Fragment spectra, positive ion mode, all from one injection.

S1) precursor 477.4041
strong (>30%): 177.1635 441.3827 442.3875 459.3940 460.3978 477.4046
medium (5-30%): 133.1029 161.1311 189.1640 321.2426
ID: Ion C29H53N2O3+, likely [M+H]+ of C29H52N2O3; structure open. Likely class: Steroids and steroid derivatives. Estimated probability 0.73. Retention 389 s.
Peak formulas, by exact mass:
- 477.4046 precursor
- 459.3940 C29H51N2O2+
- 441.3827 C29H49N2O+
- 321.2426 C20H33O3+
- 189.1640 C14H21+
- 177.1635 C13H21+
- 161.1311 C12H17+
Structure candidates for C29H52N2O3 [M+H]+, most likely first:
- CCC1C(O)C2C3CCC(C(C)CCC(=O)NCCCN)C3(C)CCC2C2(C)CCC(O)CC12: 0.10
- CC(CCC(=O)NCCCCCN)C1CCC2C3CC(O)C4CC(O)CCC4(C)C3CCC12C (in silico): 0.05
- none of these: 0.85

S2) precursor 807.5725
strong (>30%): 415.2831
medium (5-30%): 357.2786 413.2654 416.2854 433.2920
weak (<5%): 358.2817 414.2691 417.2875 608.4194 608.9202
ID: Ion formula C48H80NaO8+; adduct and structure open. Likely class: Steroids and steroid derivatives. Estimated probability 1.00. Retention 473 s.
Peak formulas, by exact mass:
- 415.2831 C26H39O4+
- 357.2786 C24H37O2+

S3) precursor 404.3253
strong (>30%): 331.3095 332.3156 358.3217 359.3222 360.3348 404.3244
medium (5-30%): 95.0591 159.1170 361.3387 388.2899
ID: Ion C24H42N3O2+, likely [M+H]+ of C24H41N3O2; structure open. Likely class: Carboxylic acids and derivatives. Estimated probability 0.92. Retention 459 s.
Peak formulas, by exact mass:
- 404.3244 precursor
- 360.3348 C23H42N3+
- 358.3217 C23H40N3+
- 331.3095 C22H39N2+
- 159.1170 C12H15+
- 95.0591 C5H7N2+
Structure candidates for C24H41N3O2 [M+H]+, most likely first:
- CCCCCCCCC=CCCCCCCCC1NC(C(=O)O)Cc2[nH]cnc21 (in silico): 0.20
- none of these: 0.80

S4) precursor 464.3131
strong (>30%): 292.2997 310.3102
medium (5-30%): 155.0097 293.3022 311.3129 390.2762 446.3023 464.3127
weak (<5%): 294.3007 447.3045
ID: Ion C23H47NO6P+, likely [M+H]+ of C23H46NO6P; structure open. Likely class: Glycerophospholipids. Estimated probability 0.99. Retention 544 s.
Peak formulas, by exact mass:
- 464.3127 precursor
- 446.3023 C23H45NO5P+
- 390.2762 C20H41NO4P+
- 310.3102 C20H40NO+
- 292.2997 C20H38N+
- 155.0097 C3H8O5P+
Structure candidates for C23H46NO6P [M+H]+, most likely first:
- CCCCCC=CCC=CCCCCCCCCNCCOP(=O)(O)OCC(O)CO (in silico): 0.14
- none of these: 0.86

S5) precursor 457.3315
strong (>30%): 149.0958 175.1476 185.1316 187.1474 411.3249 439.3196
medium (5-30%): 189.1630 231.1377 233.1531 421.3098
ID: Ion C29H45O4+, likely [M+H]+ of C29H44O4; structure open. Estimated probability 0.85. Retention 501 s.
Peak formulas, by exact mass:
- 439.3196 C29H43O3+
- 421.3098 C29H41O2+
- 411.3249 C28H43O2+
- 233.1531 C15H21O2+
- 231.1377 C15H19O2+
- 189.1630 C14H21+
- 187.1474 C14H19+
- 185.1316 C14H17+
- 175.1476 C13H19+
- 149.0958 C10H13O+
Structure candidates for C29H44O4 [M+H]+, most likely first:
- 30-Norhederagenin, C=C1CCC2(C(=O)O)CCC3(C)C(=CCC4C5(C)CCC(O)C(C)(CO)C5CCC43C)C2C1: 0.11
- CC(C)=CCCC1=C2C(CC3(C)C2CC(O)C2C4(C)CCC(O)C(C)C4CCC23C)OC1=O: 0.04
- none of these: 0.85

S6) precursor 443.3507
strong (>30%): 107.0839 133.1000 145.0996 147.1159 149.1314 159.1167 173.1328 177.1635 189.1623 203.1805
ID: Ion formula C29H47O3+; adduct and structure open. Estimated probability 1.00. Retention 464 s.
Peak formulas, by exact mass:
- 189.1623 C14H21+
- 177.1635 C13H21+
- 173.1328 C13H17+
- 159.1167 C12H15+
- 149.1314 C11H17+
- 147.1159 C11H15+
- 145.0996 C11H13+
- 133.1000 C10H13+

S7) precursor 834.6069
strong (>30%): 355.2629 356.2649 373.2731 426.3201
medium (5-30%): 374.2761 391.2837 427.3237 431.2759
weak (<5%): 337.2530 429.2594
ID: Ion formula C48H84NO10+; adduct and structure open. Likely class: Steroids and steroid derivatives. Estimated probability 0.97. Retention 410 s.
Peak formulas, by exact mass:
- 431.2759 C26H39O5+
- 429.2594 C26H37O5+
- 426.3201 C24H44NO5+
- 391.2837 C24H39O4+
- 373.2731 C24H37O3+
- 355.2629 C24H35O2+
- 337.2530 C24H33O+

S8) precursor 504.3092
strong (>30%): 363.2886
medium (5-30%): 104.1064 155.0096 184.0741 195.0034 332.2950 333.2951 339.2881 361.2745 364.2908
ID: Ion formula C25H47NO7P+; adduct and structure open. Likely class: Glycerophospholipids. Estimated probability 1.00. Retention 525 s.
Peak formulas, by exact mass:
- 363.2886 C23H39O3+
- 339.2881 C21H39O3+
- 332.2950 C22H38NO+
- 195.0034 C5H8O6P+
- 184.0741 C12H10NO+
- 155.0096 C3H8O5P+
- 104.1064 C5H14NO+

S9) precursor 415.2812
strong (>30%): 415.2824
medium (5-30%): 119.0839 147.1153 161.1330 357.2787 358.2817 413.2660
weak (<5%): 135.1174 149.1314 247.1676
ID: Deoxycholic acid, CC(CCC(=O)O)C1CCC2C3CCC4CC(O)CCC4(C)C3CC(O)C12C or a close isomer (C24H40O4, [M+Na]+). Likely class: Steroids and steroid derivatives. Estimated probability 0.92. Retention 472 s.
Peak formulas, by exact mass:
- 415.2824 precursor
- 357.2787 C24H37O2+
- 247.1676 C16H23O2+
- 149.1314 C11H17+
- 147.1153 C11H15+
Structure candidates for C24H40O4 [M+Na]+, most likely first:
- Deoxycholic acid, CC(CCC(=O)O)C1CCC2C3CCC4CC(O)CCC4(C)C3CC(O)C12C: 0.44
- CC(CCC(=O)O)C1CCC2C3CCC4CC(O)CCC4(C)C3C(O)CC12C: 0.06
- ChenoDeoxyCholic acid, CC(CCC(=O)O)C1CCC2C3C(O)CC4CC(O)CCC4(C)C3CCC12C: 0.05
- CC(CCC(=O)O)C1CC(O)C2C3CCC4CC(O)CCC4(C)C3CCC12C: 0.03
- Avideoxycholic acid, CC(CCC(=O)O)C1C(O)CC2C3CCC4CC(O)CCC4(C)C3CCC21C: 0.03
- none of these: 0.39

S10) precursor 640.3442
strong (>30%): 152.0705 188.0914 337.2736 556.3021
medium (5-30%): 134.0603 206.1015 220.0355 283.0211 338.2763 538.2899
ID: Ion C29H55NO12P+, likely [M+H]+ of C29H54NO12P; structure open. Likely class: Glycerophospholipids. Estimated probability 0.94. Retention 495 s.
Peak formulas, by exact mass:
- 556.3021 C28H47NO8P+
- 538.2899 C28H45NO7P+
- 337.2736 C21H37O3+
- 220.0355 C7H11NO5P+
- 206.1015 C8H16NO5+
- 188.0914 C8H14NO4+
- 152.0705 C8H10NO2+
- 134.0603 C8H8NO+
Structure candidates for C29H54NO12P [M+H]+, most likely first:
- CCCCCC=CCC=CCCCCCCCC(=O)OCC(O)COP(=O)(O)OCCNCC1(O)OCC(O)C(O)C1O: 0.44
- CCCCCC=CCC=CCCCCCCCC(=O)OC(CO)COP(=O)(O)OCCNCC1(O)OCC(O)C(O)C1O: 0.27
- Hexosyl LPE 18:2, CCCCCC=CCC=CCCCCCCCC(=O)OC(CO)COP(=O)(O)OCCNC1OC(CO)C(O)C(O)C1O: 0.06
- none of these: 0.23

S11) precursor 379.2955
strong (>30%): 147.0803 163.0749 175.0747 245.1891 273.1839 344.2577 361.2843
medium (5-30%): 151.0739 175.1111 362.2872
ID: Ion formula probably C22H39N2O3+. Estimated probability 0.81. Retention 382 s.
Peak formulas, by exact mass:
- 361.2843 C22H37N2O2+
- 344.2577 C22H34NO2+
- 245.1891 C17H25O+
- 175.1111 C12H15O+
- 175.0747 C11H11O2+
- 163.0749 C10H11O2+
- 151.0739 C9H11O2+
- 147.0803 C10H11O+

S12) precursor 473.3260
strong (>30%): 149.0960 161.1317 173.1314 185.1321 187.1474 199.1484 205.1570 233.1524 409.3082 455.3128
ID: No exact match. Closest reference: Platanic acid, CC(=O)C1CCC2(C(=O)O)CCC3(C)C(CCC4C5(C)CCC(O)C(C)(C)C5CCC43C)C12 ([M+H]+ 459.3469), shifted by +13.9793 (+O -H2). That gives C29H44O5 ([M+H]+). The link is tentative. Retention 429 s.
Peak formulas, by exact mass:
- 455.3128 C29H43O4+
- 409.3082 C28H41O2+
- 233.1524 C15H21O2+
- 205.1570 C14H21O+
- 187.1474 C14H19+
- 185.1321 C14H17+
- 173.1314 C13H17+
- 161.1317 C12H17+
- 149.0960 C10H13O+

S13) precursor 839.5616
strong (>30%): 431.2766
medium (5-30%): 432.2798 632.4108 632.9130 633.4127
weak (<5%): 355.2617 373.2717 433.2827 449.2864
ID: Ion formula C48H80NaO10+; adduct and structure open. Likely class: Steroids and steroid derivatives. Estimated probability 1.00. Retention 371 s.
Peak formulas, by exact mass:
- 633.4127 C38H58NaO6+
- 355.2617 C24H35O2+

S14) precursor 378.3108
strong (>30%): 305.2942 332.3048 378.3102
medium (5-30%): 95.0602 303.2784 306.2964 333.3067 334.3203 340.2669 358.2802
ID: Ion C22H40N3O2+, likely [M+H]+ of C22H39N3O2; structure open. Likely class: Carboxylic acids and derivatives. Estimated probability 0.93. Retention 445 s.
Peak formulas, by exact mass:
- 378.3102 precursor
- 334.3203 C21H40N3+
- 332.3048 C21H38N3+
- 305.2942 C20H37N2+
- 303.2784 C20H35N2+
- 95.0602 C5H7N2+
Structure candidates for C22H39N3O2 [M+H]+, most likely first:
- CCCCCCCCCCCCCCCC1NC(C(=O)O)Cc2[nH]cnc21 (in silico): 0.19
- none of these: 0.81

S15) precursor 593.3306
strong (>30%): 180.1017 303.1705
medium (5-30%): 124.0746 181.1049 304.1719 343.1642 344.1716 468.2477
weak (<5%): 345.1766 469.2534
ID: Ion C33H45N4O6+, likely [M+H]+ of C33H44N4O6; structure open. Likely class: Tetrapyrroles and derivatives. Estimated probability 0.99. Retention 415 s.
Peak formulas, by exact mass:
- 468.2477 C26H34N3O5+
- 344.1716 C19H24N2O4+•
- 343.1642 C19H23N2O4+
- 303.1705 C17H23N2O3+
- 180.1017 C10H14NO2+
- 124.0746 C7H10NO+
Structure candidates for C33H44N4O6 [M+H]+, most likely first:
- Urobilinogen, CCC1=C(C)C(Cc2[nH]c(Cc3[nH]c(CC4NC(=O)C(C)=C4CC)c(C)c3CCC(=O)O)c(CCC(=O)O)c2C)NC1=O: 0.47
- CCC1=C(C)C(Cc2[nH]c(Cc3[nH]c(CC4NC(=O)C(CC)=C4C)c(C)c3CCC(=O)O)c(CCC(=O)O)c2C)NC1=O: 0.14
- none of these: 0.39

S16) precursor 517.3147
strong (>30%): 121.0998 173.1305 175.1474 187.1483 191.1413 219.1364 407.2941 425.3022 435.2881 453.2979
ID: Ion C30H45O7+, likely [M+H]+ of C30H44O7; structure open. Estimated probability 0.94. Retention 413 s.
Peak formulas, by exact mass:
- 453.2979 C29H41O4+
- 435.2881 C29H39O3+
- 425.3022 C28H41O3+
- 407.2941 C28H39O2+
- 219.1364 C14H19O2+
- 191.1413 C13H19O+
- 187.1483 C14H19+
- 175.1474 C13H19+
- 121.0998 C9H13+

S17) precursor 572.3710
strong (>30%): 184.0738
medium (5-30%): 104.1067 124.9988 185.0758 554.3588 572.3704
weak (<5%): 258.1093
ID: Fragments are those of a lysophosphatidylcholine. Mass fits LPC 22:4, C30H54NO7P, as [M+H]+. Retention 545 s.
Peak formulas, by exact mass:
- 572.3704 precursor
- 554.3588 C30H53NO6P+
- 184.0738 C12H10NO+
- 124.9988 C2H6O4P+
- 104.1067 C5H14NO+

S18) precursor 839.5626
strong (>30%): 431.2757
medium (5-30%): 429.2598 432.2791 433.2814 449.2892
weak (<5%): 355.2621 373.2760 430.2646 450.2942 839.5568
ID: Ion formula C48H80NaO10+; adduct and structure open. Likely class: Steroids and steroid derivatives. Estimated probability 1.00. Retention 407 s.
Peak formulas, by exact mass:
- 839.5568 precursor
- 449.2892 C26H41O6+

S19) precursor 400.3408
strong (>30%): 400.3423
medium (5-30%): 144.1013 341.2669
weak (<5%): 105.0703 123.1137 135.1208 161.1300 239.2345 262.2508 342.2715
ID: Ion formula C23H46NO4+; adduct and structure open. Likely class: Fatty Acyls. Estimated probability 1.00. Retention 550 s.
Peak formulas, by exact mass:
- 400.3423 precursor
- 341.2669 C20H37O4+
- 239.2345 C16H31O+
- 144.1013 C7H14NO2+
- 105.0703 C8H9+

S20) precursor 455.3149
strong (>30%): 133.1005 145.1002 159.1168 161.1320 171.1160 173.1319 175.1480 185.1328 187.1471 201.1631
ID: Ion formula C29H43O4+; adduct and structure open. Estimated probability 0.99. Retention 440 s.
Peak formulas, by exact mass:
- 201.1631 C15H21+
- 187.1471 C14H19+
- 185.1328 C14H17+
- 175.1480 C13H19+
- 173.1319 C13H17+
- 171.1160 C13H15+
- 161.1320 C12H17+
- 159.1168 C12H15+
- 145.1002 C11H13+
- 133.1005 C10H13+

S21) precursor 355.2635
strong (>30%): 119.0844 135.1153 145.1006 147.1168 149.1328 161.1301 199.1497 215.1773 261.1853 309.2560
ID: Ion formula C24H35O2+; adduct and structure open. Likely class: Steroids and steroid derivatives. Possibly formed in the source. Estimated probability 1.00. Retention 447 s.
Peak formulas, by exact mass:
- 309.2560 C23H33+
- 261.1853 C17H25O2+
- 215.1773 C16H23+
- 149.1328 C11H17+
- 147.1168 C11H15+
- 145.1006 C11H13+
- 135.1153 C10H15+
- 119.0844 C9H11+

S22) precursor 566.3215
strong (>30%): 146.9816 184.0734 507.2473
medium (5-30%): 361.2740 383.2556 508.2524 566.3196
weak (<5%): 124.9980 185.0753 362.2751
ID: Ion formula C28H50NNaO7P+; adduct and structure open. Likely class: Glycerophospholipids. Estimated probability 1.00. Retention 504 s.
Peak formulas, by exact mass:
- 566.3196 precursor
- 507.2473 C25H41NaO7P+
- 361.2740 C23H37O3+
- 146.9816 C2H5NaO4P+

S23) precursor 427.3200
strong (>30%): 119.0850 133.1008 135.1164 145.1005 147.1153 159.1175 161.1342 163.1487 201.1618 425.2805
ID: Ion formula C28H43O3+; adduct and structure open. Estimated probability 0.98. Retention 457 s.
Peak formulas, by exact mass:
- 201.1618 C15H21+
- 147.1153 C11H15+
- 145.1005 C11H13+
- 135.1164 C10H15+
- 133.1008 C10H13+
- 119.0850 C9H11+

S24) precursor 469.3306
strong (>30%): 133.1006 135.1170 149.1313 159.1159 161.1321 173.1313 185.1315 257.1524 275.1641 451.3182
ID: Ion formula C30H45O4+; adduct and structure open. Likely class: Prenol lipids. Estimated probability 1.00. Retention 443 s.
Peak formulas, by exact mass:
- 451.3182 C30H43O3+
- 275.1641 C17H23O3+
- 257.1524 C17H21O2+
- 185.1315 C14H17+
- 173.1313 C13H17+
- 161.1321 C12H17+
- 159.1159 C12H15+
- 149.1313 C11H17+
- 135.1170 C10H15+
- 133.1006 C10H13+

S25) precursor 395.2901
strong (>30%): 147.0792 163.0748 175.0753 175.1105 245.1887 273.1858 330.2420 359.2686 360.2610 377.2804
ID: Formula C22H38N2O4 ([M+H]+), rings plus double bonds: 5. No structure assigned. Retention 376 s.
Peak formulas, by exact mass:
- 377.2804 C22H37N2O3+
- 359.2686 C22H35N2O2+
- 330.2420 C21H32NO2+
- 245.1887 C17H25O+
- 175.1105 C12H15O+
- 175.0753 C11H11O2+
- 163.0748 C10H11O2+
- 147.0792 C10H11O+

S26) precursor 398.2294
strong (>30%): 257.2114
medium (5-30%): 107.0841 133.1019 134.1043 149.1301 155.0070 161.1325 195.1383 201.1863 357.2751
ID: Lipid: LPE 12:0 (C17H36NO7P, [M+H]+). Branching and the place of the chain on the backbone are not determined. Retention 425 s.
Peak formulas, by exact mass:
- 257.2114 C15H29O3+
- 195.1383 C12H19O2+
- 161.1325 C12H17+
- 107.0841 C8H11+

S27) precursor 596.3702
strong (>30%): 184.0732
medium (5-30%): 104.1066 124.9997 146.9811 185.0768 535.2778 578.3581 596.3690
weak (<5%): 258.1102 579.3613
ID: Lipid LPC 24:6 (C32H54NO7P, [M+H]+); chains and positions are not fixed. Estimated probability 0.98. Retention 543 s.
Peak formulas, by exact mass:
- 596.3690 precursor
- 578.3581 C32H53NO6P+
- 184.0732 C5H15NO4P+
- 124.9997 C2H6O4P+
- 104.1066 C5H14NO+

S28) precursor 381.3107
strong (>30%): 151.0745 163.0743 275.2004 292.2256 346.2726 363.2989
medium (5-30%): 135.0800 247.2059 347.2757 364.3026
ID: Ion formula probably C22H41N2O3+. Estimated probability 0.55. Retention 407 s.
Peak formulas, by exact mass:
- 363.2989 C22H39N2O2+
- 346.2726 C22H36NO2+
- 292.2256 C18H30NO2+
- 247.2059 C17H27O+
- 163.0743 C10H11O2+
- 151.0745 C9H11O2+
- 135.0800 C9H11O+

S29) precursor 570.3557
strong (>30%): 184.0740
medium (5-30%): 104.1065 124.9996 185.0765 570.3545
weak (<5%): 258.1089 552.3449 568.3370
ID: Lipid: LPC 22:5 (C30H52NO7P, [M+H]+). Retention 523 s.
Peak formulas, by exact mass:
- 570.3545 precursor
- 184.0740 C12H10NO+
- 124.9996 C2H6O4P+
- 104.1065 C5H14NO+

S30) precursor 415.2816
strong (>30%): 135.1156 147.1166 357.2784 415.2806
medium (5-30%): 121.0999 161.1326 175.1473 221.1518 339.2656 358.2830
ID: Ion formula C24H40NaO4+; adduct and structure open. Likely class: Steroids and steroid derivatives. Estimated probability 1.00. Retention 440 s.
Peak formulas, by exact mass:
- 415.2806 precursor
- 357.2784 C24H37O2+
- 221.1518 C14H21O2+
- 175.1473 C13H19+
- 161.1326 C12H17+
- 147.1166 C11H15+
- 135.1156 C10H15+
- 121.0999 C9H13+

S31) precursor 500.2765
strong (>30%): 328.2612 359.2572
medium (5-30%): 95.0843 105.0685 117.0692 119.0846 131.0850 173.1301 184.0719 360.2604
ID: Ion formula C25H43NO7P+; adduct and structure open. Likely class: Glycerophospholipids. Estimated probability 1.00. Retention 486 s.
Peak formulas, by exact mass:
- 359.2572 C23H35O3+
- 328.2612 C22H34NO+
- 184.0719 C5H15NO4P+
- 131.0850 C10H11+
- 119.0846 C9H11+
- 117.0692 C9H9+
- 105.0685 C8H9+
- 95.0843 C7H11+

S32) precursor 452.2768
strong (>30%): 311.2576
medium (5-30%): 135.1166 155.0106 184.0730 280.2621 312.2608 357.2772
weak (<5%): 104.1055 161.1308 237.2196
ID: Ion formula C21H43NO7P+; adduct and structure open. Likely class: Glycerophospholipids. Estimated probability 0.99. Retention 487 s.
Peak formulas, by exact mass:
- 311.2576 C19H35O3+
- 280.2621 C18H34NO+
- 237.2196 C16H29O+
- 184.0730 C5H15NO4P+
- 155.0106 C3H8O5P+
- 135.1166 C10H15+

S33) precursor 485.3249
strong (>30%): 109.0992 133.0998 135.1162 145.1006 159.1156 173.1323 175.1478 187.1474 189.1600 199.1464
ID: Ion C30H45O5+, likely [M+H]+ of C30H44O5; structure open. Estimated probability 0.81. Retention 415 s.
Peak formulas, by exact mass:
- 199.1464 C15H19+
- 187.1474 C14H19+
- 175.1478 C13H19+
- 173.1323 C13H17+
- 159.1156 C12H15+
- 145.1006 C11H13+
- 135.1162 C10H15+
- 133.0998 C10H13+

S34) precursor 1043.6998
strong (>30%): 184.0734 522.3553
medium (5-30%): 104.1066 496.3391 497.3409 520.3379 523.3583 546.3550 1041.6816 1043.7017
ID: Ion formula C52H105N2O14P2+; adduct and structure open. Likely class: Glycerophospholipids. Estimated probability 0.90. Retention 529 s.
Peak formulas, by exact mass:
- 1043.7017 precursor
- 184.0734 C5H15NO4P+
- 104.1066 C5H14NO+

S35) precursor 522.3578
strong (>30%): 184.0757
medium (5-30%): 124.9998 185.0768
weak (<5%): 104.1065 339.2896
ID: Ion formula C26H53NO7P+; adduct and structure open. Likely class: Glycerophospholipids. Estimated probability 1.00. Retention 526 s.
Peak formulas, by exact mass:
- 339.2896 C21H39O3+
- 184.0757 C12H10NO+
- 124.9998 C2H6O4P+

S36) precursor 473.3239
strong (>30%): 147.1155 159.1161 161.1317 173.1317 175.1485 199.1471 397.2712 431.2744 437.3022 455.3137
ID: Ion formula C29H45O5+; adduct and structure open. Estimated probability 1.00. Retention 391 s.
Peak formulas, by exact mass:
- 455.3137 C29H43O4+
- 437.3022 C29H41O3+
- 397.2712 C26H37O3+
- 199.1471 C15H19+
- 173.1317 C13H17+
- 161.1317 C12H17+
- 159.1161 C12H15+
- 147.1155 C11H15+

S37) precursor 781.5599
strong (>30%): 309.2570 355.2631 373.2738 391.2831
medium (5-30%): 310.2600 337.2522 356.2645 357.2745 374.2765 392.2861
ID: Ion formula C48H77O8+; adduct and structure open. Likely class: Steroids and steroid derivatives. Estimated probability 1.00. Retention 448 s.
Peak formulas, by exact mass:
- 391.2831 C24H39O4+
- 373.2738 C24H37O3+
- 355.2631 C24H35O2+
- 337.2522 C24H33O+
- 309.2570 C23H33+

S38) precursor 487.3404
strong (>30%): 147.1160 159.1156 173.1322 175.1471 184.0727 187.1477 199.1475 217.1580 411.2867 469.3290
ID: Formula only (level 4): C30H46O5, [M+H]+. Retention 452 s.
Peak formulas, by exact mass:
- 469.3290 C30H45O4+
- 411.2867 C27H39O3+
- 217.1580 C15H21O+
- 199.1475 C15H19+
- 187.1477 C14H19+
- 184.0727 C9H12O4+•
- 175.1471 C13H19+
- 173.1322 C13H17+
- 159.1156 C12H15+
- 147.1160 C11H15+

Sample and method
Species: Mus musculus
Acquired on: maXis
Preparation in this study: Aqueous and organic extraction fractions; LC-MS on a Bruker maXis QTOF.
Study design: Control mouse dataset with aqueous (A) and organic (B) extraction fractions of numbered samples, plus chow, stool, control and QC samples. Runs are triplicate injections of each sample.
Extract: aqueous
Project: Mouse dataset
Accession: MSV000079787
